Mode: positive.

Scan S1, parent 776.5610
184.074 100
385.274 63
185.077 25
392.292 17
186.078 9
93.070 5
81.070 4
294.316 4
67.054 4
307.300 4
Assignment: Ion formula C45H79NO7P+; adduct and structure open. Likely class: Glycerophospholipids.
Assigned peaks: 81.070: C6H9+; 93.070: C7H9+; 184.074: C5H15NO4P+; 294.316: C20H40N+; 385.274: C25H37O3+; 392.292: C20H43NO4P+

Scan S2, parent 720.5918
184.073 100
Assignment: Lipid PC O-32:0 (C40H82NO7P, [M+H]+); chains and positions are not fixed.
Assigned peaks: 184.073: C5H15NO4P+

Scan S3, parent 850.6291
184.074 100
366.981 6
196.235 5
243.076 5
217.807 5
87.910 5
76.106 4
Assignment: Formula only (level 4): ion C49H89NO8P+; adduct uncertain.
Assigned peaks: 184.074: C5H15NO4P+

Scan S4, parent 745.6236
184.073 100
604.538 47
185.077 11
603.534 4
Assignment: Level 3: SM 37:1;O2 | C42H85N2O6P | [M+H]+.
Assigned peaks: 184.073: C5H15NO4P+

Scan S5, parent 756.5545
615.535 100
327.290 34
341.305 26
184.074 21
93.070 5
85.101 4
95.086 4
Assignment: Ion formula C42H79NO8P+; adduct and structure open. Likely class: Glycerophospholipids.
Assigned peaks: 85.101: C6H13+; 93.070: C7H9+; 184.074: C5H15NO4P+; 327.290: C20H39O3+; 341.305: C21H41O3+; 615.535: C40H71O4+ (C2H8NO4P lost)

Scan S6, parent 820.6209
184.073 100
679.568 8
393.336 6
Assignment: Level 3: PC O-40:6 | C48H86NO7P | [M+H]+.
Assigned peaks: 184.073: C5H15NO4P+; 393.336: C25H45O3+; 679.568: C45H75O4+ (C3H12NO3P lost)

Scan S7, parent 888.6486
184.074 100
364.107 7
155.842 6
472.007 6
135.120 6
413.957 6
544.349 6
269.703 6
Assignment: Fragments are those of a phosphatidylcholine. Mass fits PC 44:7, C52H90NO8P, as [M+H]+.
Assigned peaks: 184.074: C5H15NO4P+

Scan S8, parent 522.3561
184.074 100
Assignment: Ion formula C26H53NO7P+; adduct and structure open. Likely class: Glycerophospholipids.
Assigned peaks: 184.074: C5H15NO4P+

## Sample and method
Organism or sample type: Homo sapiens
Acquired on: Thermo Q Exactive Orbitrap
Preparation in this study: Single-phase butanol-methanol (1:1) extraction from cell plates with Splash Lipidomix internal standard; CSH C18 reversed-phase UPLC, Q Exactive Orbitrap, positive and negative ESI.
Method: positive polarity, reversed-phase C18
Extract: butanol-methanol (1:1)
Strain: LNCaP AI
Material: LNCaP AI cells
Run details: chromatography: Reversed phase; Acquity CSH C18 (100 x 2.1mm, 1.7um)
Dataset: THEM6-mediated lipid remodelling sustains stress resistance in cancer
